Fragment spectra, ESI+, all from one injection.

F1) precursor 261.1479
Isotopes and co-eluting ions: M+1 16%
57.070 (15) (C4H9+)
71.085 (15) (C5H11+ (C11H10O3 lost))
121.028 (3)
149.023 (100) (C8H5O3+ (C8H16 lost))
ID: The ion is C16H21O3+. (p = 1.00). tR 23.0 min. Collision energy 30.

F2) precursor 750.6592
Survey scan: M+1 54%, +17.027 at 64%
57.070 (18) (C4H9+)
67.054 (17) (C5H7+)
69.070 (25) (C5H9+)
81.069 (25) (C6H9+)
83.085 (29) (C6H11+)
85.064 (12) (C5H9O+)
88.112 (100)
92.008 (22)
95.085 (64) (C7H11+)
97.101 (15) (C7H13+)
109.101 (29) (C8H13+)
121.101 (17) (C9H13+)
123.117 (12) (C9H15+)
135.116 (18) (C10H15+)
149.131 (11)
321.952 (12)
335.403 (11)
464.203 (11)
479.407 (73)
547.471 (34) (C35H63O4+)
606.093 (12)
ID: The ion is C46H88NO6+. Likely class: Glycerolipids. (p = 1.00). tR 23.0 min. Collision energy 30.

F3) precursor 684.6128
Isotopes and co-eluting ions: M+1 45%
57.070 (95) (C4H9+)
67.054 (15) (C5H7+)
69.070 (13) (C5H9+)
71.085 (45) (C5H11+)
81.070 (25) (C6H9+)
83.085 (17) (C6H11+)
85.101 (34) (C6H13+)
92.012 (9)
95.085 (44) (C7H11+)
97.101 (17) (C7H13+)
109.101 (32) (C8H13+)
111.116 (8) (C8H15+)
123.117 (11) (C9H15+)
127.111 (47) (C8H15O+)
211.205 (12) (C14H27O+)
239.236 (12) (C16H31O+)
397.330 (5) (C24H45O4+)
411.346 (100) (C25H47O4+)
425.360 (22)
439.375 (68)
523.472 (60) (C33H63O4+ (C8H19NO2 lost))
537.484 (9)
ID: triacylglycerol; TG 38:0; C41H78O6; [M+NH4]+. Sum composition; the individual chains are not resolved. tR 23.0 min. Collision energy 30.

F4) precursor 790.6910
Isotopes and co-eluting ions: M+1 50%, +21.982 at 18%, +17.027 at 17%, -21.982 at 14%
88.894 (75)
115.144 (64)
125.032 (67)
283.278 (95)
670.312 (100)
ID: Unknown. tR 23.0 min. Collision energy 30.

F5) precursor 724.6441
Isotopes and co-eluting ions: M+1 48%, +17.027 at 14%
57.070 (40) (C4H9+)
66.923 (24)
67.039 (31)
71.085 (41) (C5H11+)
73.970 (26)
74.096 (38)
81.070 (39) (C6H9+)
85.101 (32) (C6H13+)
88.112 (25)
92.009 (100)
95.085 (77) (C7H11+)
97.101 (30) (C7H13+)
109.101 (52) (C8H13+)
111.116 (30) (C8H15+)
166.054 (36)
265.894 (32)
395.033 (31)
453.392 (53) (C28H53O4+)
479.410 (39) (C30H55O4+)
535.463 (43)
646.599 (34)
663.022 (30)
ID: The ion is C44H86NO6+. (p = 1.00). tR 23.0 min. Collision energy 30.

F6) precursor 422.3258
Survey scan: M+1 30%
57.070 (8) (C4H9+)
67.985 (4)
71.085 (7) (C5H11+)
92.010 (4)
92.059 (4)
102.127 (4)
149.023 (100) (C8H5O3+)
167.033 (10) (C8H7O4+)
ID: Likely formula C25H40O4 ([M+NH4]+, ion C25H44NO4+). (p = 0.94). tR 23.0 min. Collision energy 30.

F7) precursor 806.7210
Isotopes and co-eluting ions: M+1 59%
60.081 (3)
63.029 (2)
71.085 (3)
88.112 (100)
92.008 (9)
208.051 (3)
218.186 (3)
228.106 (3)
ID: The ion is C50H96NO6+. (p = 0.90). tR 22.9 min. Collision energy 30.

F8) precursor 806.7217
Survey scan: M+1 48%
71.085 (4) (C5H11+)
74.096 (5)
76.950 (2)
88.112 (100)
92.011 (4)
230.000 (3)
257.218 (3)
329.363 (3)
549.483 (5)
ID: The ion is C50H96NO6+. (p = 0.90). tR 23.1 min. Collision energy 30.

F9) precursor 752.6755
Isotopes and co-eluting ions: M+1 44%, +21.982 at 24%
60.081 (100) (C3H10N+)
74.096 (9) (C4H12N+)
74.877 (4)
88.112 (8) (C5H14N+)
92.007 (16)
92.013 (14)
363.350 (5)
395.799 (4)
ID: Best ion formula, uncertain: C46H90NO6+. (p = 0.67). tR 23.0 min. Collision energy 30.

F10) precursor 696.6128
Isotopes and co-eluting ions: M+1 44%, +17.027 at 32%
57.034 (17) (C3H5O+)
57.070 (48) (C4H9+)
67.054 (31) (C5H7+)
69.070 (35) (C5H9+)
71.049 (74) (C4H7O+)
71.086 (37) (C5H11+)
81.070 (57) (C6H9+)
83.085 (54) (C6H11+)
85.101 (18) (C6H13+)
92.010 (44)
95.085 (60) (C7H11+)
97.101 (25) (C7H13+)
109.101 (34) (C8H13+)
111.117 (16) (C8H15+)
121.101 (27) (C9H13+)
123.117 (18) (C9H15+)
395.315 (78) (C24H43O4+)
397.330 (100) (C24H45O4+)
409.330 (97) (C25H45O4+)
411.347 (24) (C25H47O4+)
423.346 (39) (C26H47O4+)
591.534 (49) (C38H71O4+ (C4H11NO2 lost))
ID: Best ion formula, uncertain: C42H82NO6+. tR 22.9 min. Collision energy 30.

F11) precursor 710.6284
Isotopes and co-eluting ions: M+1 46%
57.070 (35) (C4H9+)
67.054 (17) (C5H7+)
69.070 (18) (C5H9+)
71.085 (69) (C5H11+)
81.070 (25) (C6H9+)
83.085 (25) (C6H11+)
85.101 (15) (C6H13+)
95.085 (38) (C7H11+)
97.101 (18) (C7H13+)
99.080 (54) (C6H11O+)
109.101 (23) (C8H13+)
111.116 (9) (C8H15+)
121.101 (12) (C9H13+)
123.117 (9) (C9H15+)
135.116 (20) (C10H15+)
239.236 (10) (C16H31O+)
265.251 (12) (C18H33O+)
411.346 (65) (C25H47O4+)
437.363 (100) (C27H49O4+)
439.375 (10)
465.391 (8)
577.520 (53) (C40H67NO+•)
ID: The ion is C43H84NO6+. Likely class: Glycerolipids. (p = 1.00). tR 23.1 min. Collision energy 30.

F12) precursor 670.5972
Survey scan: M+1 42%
57.070 (55) (C4H9+)
67.054 (10) (C5H7+)
69.070 (10) (C5H9+)
71.049 (45) (C4H7O+)
71.085 (42) (C5H11+)
81.070 (19) (C6H9+)
83.085 (18) (C6H11+)
85.065 (8) (C5H9O+)
85.101 (29) (C6H13+)
95.085 (32) (C7H11+)
97.101 (13) (C7H13+)
109.101 (20) (C8H13+)
123.116 (13) (C9H15+)
137.132 (6) (C10H17+)
239.236 (14) (C16H31O+)
253.253 (9) (C17H33O+)
369.298 (12)
383.314 (64) (C23H43O4+)
397.331 (100) (C24H45O4+)
411.344 (6)
551.503 (13) (C35H67O4+ (C5H13NO2 lost))
565.516 (50) (C36H69O4+ (C4H11NO2 lost))
ID: Likely formula C40H76O6 ([M+NH4]+, ion C40H80NO6+). (p = 0.97). tR 22.9 min. Collision energy 30.

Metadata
Sample origin: Mus musculus
Mass spectrometer: Thermo Q Exactive Orbitrap
Preparation in this study: Modified Folch extraction (methanol/chloroform/water 5:5:2) with internal standards; UHPLC on Accucore C30 column, Q Exactive Orbitrap, positive mode, full MS 200-2000 m/z with data-dependent MS2.
Genotype: wild type
Treatment: even-chain fatty acid mix (FA 16:0, FA 16:1(9Z))
Strain: 3T3-L1
Dose: 100 uM
Time: 96 h
Material: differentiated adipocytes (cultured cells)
Dataset: Quantifying acyl-chain diversity in isobaric compound lipids containing monomethyl branched-chain fatty acids
